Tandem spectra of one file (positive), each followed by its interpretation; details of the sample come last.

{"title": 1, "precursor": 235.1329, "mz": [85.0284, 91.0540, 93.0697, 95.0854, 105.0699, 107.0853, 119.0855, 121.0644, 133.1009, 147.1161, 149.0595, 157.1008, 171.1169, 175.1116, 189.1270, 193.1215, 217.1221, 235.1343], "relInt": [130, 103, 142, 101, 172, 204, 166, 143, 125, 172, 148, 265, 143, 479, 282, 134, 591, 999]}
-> No confident match or formula. Retention time: 192 s.

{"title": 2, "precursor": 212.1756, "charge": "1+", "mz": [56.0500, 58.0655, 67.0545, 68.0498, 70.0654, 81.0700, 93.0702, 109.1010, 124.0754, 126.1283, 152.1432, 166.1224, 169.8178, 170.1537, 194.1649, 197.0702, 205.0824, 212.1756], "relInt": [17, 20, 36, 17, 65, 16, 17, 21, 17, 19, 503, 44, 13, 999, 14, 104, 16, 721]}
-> Ion C11H22N3O+, likely [M+H]+ of C11H21N3O; structure open. Retention time: 204 s.
Fragment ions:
  212.1756 C11H22N3O+ (precursor)
  170.1537 C10H20NO+ loss of CH2N2
  166.1224 C10H16NO+ loss of CH6N2
  152.1432 C10H18N+ loss of CH4N2O
  70.0654 C4H8N+

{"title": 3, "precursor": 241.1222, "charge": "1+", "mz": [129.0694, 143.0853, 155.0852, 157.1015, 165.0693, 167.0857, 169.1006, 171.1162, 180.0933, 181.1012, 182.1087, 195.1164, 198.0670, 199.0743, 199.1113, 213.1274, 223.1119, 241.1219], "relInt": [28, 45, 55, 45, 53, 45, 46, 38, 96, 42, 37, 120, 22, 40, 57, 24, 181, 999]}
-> Ion formula C16H17O2+; adduct and structure open. Retention time: 211 s.
Fragment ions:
  241.1219 C16H17O2+ (precursor)
  223.1119 C16H15O+ loss of H2O
  213.1274 C15H17O+ loss of CO
  199.1113 C14H15O+ loss of C2H2O
  199.0743 C13H11O2+ loss of C3H6
  198.0670 C13H10O2+•
  195.1164 C15H15+ loss of CH2O2
  182.1087 C14H14+•
  181.1012 C14H13+ loss of C2H4O2
  180.0933 C14H12+•
  171.1162 C13H15+ loss of C3H2O2
  169.1006 C13H13+ loss of C3H4O2
  167.0857 C13H11+ loss of C3H6O2
  165.0693 C13H9+ loss of C3H8O2
  157.1015 C12H13+ loss of C4H4O2
  155.0852 C12H11+ loss of C4H6O2
  143.0853 C11H11+ loss of C5H6O2
  129.0694 C10H9+

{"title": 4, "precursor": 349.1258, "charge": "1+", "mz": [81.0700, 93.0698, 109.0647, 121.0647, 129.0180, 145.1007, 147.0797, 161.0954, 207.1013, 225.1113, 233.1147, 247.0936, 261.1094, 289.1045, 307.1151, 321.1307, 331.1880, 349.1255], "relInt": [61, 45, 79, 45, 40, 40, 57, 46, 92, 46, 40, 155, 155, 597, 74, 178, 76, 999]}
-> Ion C16H22NaO7+, likely [M+Na]+ of C16H22O7; structure open. Retention time: 214 s.
Fragment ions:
  349.1255 C16H22NaO7+ (precursor)
  321.1307 C15H22NaO6+ loss of CO
  307.1151 C14H20NaO6+ loss of C2H2O
  289.1045 C14H18NaO5+ loss of C2H4O2
  261.1094 C13H18NaO4+ loss of C3H4O3
  247.0936 C12H16NaO4+
  233.1147 C12H18NaO3+
  225.1113 C12H17O4+
  207.1013 C12H15O3+
  161.0954 C11H13O+
  147.0797 C10H11O+
  129.0180 C5H5O4+
  121.0647 C8H9O+
  109.0647 C7H9O+
  93.0698 C7H9+
  81.0700 C6H9+

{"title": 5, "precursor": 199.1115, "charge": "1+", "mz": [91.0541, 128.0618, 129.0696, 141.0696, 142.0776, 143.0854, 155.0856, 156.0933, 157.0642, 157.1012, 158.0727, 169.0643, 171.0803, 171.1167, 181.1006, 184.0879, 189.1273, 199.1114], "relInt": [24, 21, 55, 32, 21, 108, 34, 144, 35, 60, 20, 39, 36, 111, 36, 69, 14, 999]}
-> Ion formula C14H15O+; adduct and structure open. Retention time: 216 s.
Fragment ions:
  199.1114 C14H15O+ (precursor)
  184.0879 C13H12O+•
  181.1006 C14H13+ loss of H2O
  171.1167 C13H15+ loss of CO
  171.0803 C12H11O+ loss of C2H4
  169.0643 C12H9O+ loss of C2H6
  158.0727 C11H10O+•
  157.1012 C12H13+ loss of C2H2O
  157.0642 C11H9O+ loss of C3H6
  156.0933 C12H12+•
  155.0856 C12H11+ loss of C2H4O
  143.0854 C11H11+ loss of C3H4O
  142.0776 C11H10+•
  141.0696 C11H9+ loss of C3H6O
  129.0696 C10H9+ loss of C4H6O
  128.0618 C10H8+•
  91.0541 C7H7+

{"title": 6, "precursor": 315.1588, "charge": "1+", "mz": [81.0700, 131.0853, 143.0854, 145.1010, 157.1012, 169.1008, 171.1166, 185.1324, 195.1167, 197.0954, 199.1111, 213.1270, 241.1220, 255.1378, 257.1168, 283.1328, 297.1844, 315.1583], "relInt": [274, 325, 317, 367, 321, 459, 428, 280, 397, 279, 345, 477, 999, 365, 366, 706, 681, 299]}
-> Ion formula C19H23O4+; adduct and structure open. Retention time: 217 s.
Fragment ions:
  315.1583 C19H23O4+ (precursor)
  283.1328 C18H19O3+ loss of CH4O
  257.1168 C16H17O3+ loss of C3H6O
  255.1378 C17H19O2+ loss of C2H4O2
  241.1220 C16H17O2+ loss of C3H6O2
  213.1270 C15H17O+
  199.1111 C14H15O+
  197.0954 C14H13O+
  195.1167 C15H15+
  185.1324 C14H17+
  171.1166 C13H15+
  169.1008 C13H13+
  157.1012 C12H13+
  143.0854 C11H11+
  131.0853 C10H11+
  81.0700 C6H9+

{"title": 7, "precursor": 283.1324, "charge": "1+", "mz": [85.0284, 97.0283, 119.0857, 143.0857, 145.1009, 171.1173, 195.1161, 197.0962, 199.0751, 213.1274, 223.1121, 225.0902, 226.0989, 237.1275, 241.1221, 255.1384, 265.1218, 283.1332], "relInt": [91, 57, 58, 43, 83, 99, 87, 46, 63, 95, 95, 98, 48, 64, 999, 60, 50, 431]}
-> Ion formula C18H19O3+; adduct and structure open. Retention time: 217 s.
Fragment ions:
  283.1332 C18H19O3+ (precursor)
  265.1218 C18H17O2+ loss of H2O
  255.1384 C17H19O2+ loss of CO
  241.1221 C16H17O2+ loss of C2H2O
  237.1275 C17H17O+ loss of CH2O2
  225.0902 C15H13O2+ loss of C3H6O
  223.1121 C16H15O+ loss of C2H4O2
  213.1274 C15H17O+ loss of C3H2O2
  199.0751 C13H11O2+ loss of C5H8O
  197.0962 C14H13O+ loss of C4H6O2
  195.1161 C15H15+ loss of C3H4O3
  171.1173 C13H15+
  143.0857 C11H11+
  119.0857 C9H11+
  97.0283 C5H5O2+
  85.0284 C4H5O2+

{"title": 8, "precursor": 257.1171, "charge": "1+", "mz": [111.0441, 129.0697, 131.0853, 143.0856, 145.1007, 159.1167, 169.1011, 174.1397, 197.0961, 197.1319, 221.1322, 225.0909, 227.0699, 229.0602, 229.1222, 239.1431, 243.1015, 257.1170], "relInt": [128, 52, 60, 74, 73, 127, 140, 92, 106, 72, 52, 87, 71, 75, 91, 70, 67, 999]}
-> Ion formula C16H17O3+; adduct and structure open. Retention time: 217 s.
Fragment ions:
  257.1170 C16H17O3+ (precursor)
  243.1015 C15H15O3+ loss of CH2
  229.1222 C15H17O2+ loss of CO
  227.0699 C14H11O3+ loss of C2H6
  225.0909 C15H13O2+ loss of CH4O
  197.0961 C14H13O+ loss of C2H4O2
  169.1011 C13H13+ loss of C3H4O3
  159.1167 C12H15+ loss of C4H2O3
  143.0856 C11H11+
  131.0853 C10H11+
  129.0697 C10H9+
  111.0441 C6H7O2+

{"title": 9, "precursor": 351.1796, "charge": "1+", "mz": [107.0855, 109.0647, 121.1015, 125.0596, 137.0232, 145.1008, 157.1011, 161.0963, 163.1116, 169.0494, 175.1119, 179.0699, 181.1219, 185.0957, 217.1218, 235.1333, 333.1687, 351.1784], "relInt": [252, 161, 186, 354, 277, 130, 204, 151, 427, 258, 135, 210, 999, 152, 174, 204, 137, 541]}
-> Tentative composition C19H27O6+. Retention time: 221 s.
Fragment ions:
  351.1784 C19H27O6+ (precursor)
  333.1687 C19H25O5+ loss of H2O
  235.1333 C14H19O3+
  217.1218 C14H17O2+
  185.0957 C13H13O+
  181.1219 C11H17O2+
  179.0699 C10H11O3+
  175.1119 C12H15O+
  169.0494 C8H9O4+
  163.1116 C11H15O+
  161.0963 C11H13O+
  157.1011 C12H13+
  137.0232 C7H5O3+
  125.0596 C7H9O2+
  121.1015 C9H13+
  109.0647 C7H9O+
  107.0855 C8H11+

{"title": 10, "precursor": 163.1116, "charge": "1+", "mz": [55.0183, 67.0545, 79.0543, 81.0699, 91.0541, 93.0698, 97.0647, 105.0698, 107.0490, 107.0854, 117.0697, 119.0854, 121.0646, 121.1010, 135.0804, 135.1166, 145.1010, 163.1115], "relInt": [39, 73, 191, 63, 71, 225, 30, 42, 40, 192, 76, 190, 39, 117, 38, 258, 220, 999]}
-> Level 3: related to the [M+H-H2O]+ ion of 3-(2-methylpropyl)-3a,4,5,6-tetrahydro-2-benzofuran-1(3h)-one, CC(C)CC1OC(=O)C2=CCCCC21, with -CH2 (-14.0157 Da). That gives C11H15O+. The scaffold is a hypothesis. May be an in-source fragment of scan 9. Retention time: 224 s.
Fragment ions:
  163.1115 C11H15O+ (precursor)
  135.1166 C10H15+ loss of CO
  135.0804 C9H11O+ loss of C2H4
  121.1010 C9H13+ loss of C2H2O
  121.0646 C8H9O+ loss of C3H6
  119.0854 C9H11+ loss of C2H4O
  117.0697 C9H9+ loss of C2H6O
  107.0854 C8H11+ loss of C3H4O
  107.0490 C7H7O+ loss of C4H8
  105.0698 C8H9+ loss of C3H6O
  97.0647 C6H9O+ loss of C5H6
  93.0698 C7H9+ loss of C4H6O
  91.0541 C7H7+ loss of C4H8O
  81.0699 C6H9+ loss of C5H6O
  79.0543 C6H7+ loss of C5H8O
  67.0545 C5H7+ loss of C6H8O
  55.0183 C3H3O+

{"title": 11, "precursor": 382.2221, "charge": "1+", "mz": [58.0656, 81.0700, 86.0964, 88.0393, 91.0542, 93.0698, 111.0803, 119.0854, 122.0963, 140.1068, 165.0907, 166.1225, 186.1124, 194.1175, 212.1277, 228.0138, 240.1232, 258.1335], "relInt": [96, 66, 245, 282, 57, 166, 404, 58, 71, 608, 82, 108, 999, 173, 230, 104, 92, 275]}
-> Ion formula C20H32NO6+; adduct and structure open. Retention time: 226 s.
Fragment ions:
  258.1335 C12H20NO5+
  240.1232 C12H18NO4+
  212.1277 C11H18NO3+
  194.1175 C11H16NO2+
  186.1124 C9H16NO3+
  166.1225 C10H16NO+
  165.0907 C10H13O2+
  140.1068 C8H14NO+
  122.0963 C8H12N+
  119.0854 C9H11+
  111.0803 C7H11O+
  93.0698 C7H9+
  91.0542 C7H7+
  88.0393 C3H6NO2+
  86.0964 C5H12N+
  81.0700 C6H9+
  58.0656 C3H8N+

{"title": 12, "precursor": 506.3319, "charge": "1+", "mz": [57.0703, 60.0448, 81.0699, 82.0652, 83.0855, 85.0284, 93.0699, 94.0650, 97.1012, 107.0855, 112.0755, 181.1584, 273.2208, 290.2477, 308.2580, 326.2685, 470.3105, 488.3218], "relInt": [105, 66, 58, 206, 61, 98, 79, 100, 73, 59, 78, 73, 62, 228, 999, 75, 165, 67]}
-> Ion C25H48NO9+, likely [M+H]+ of C25H47NO9; structure open. Retention time: 228 s.
Fragment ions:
  488.3218 C25H46NO8+ loss of H2O
  470.3105 C25H44NO7+ loss of 2 H2O
  326.2685 C19H36NO3+
  308.2580 C19H34NO2+
  273.2208 C19H29O+
  181.1584 C12H21O+
  112.0755 C6H10NO+
  107.0855 C8H11+
  97.1012 C7H13+
  94.0650 C6H8N+
  93.0699 C7H9+
  85.0284 C4H5O2+
  83.0855 C6H11+
  82.0652 C5H8N+
  81.0699 C6H9+
  60.0448 C2H6NO+
  57.0703 C4H9+

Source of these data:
Source given for the study: environmental samples
Instrument: Q Exactive
Method: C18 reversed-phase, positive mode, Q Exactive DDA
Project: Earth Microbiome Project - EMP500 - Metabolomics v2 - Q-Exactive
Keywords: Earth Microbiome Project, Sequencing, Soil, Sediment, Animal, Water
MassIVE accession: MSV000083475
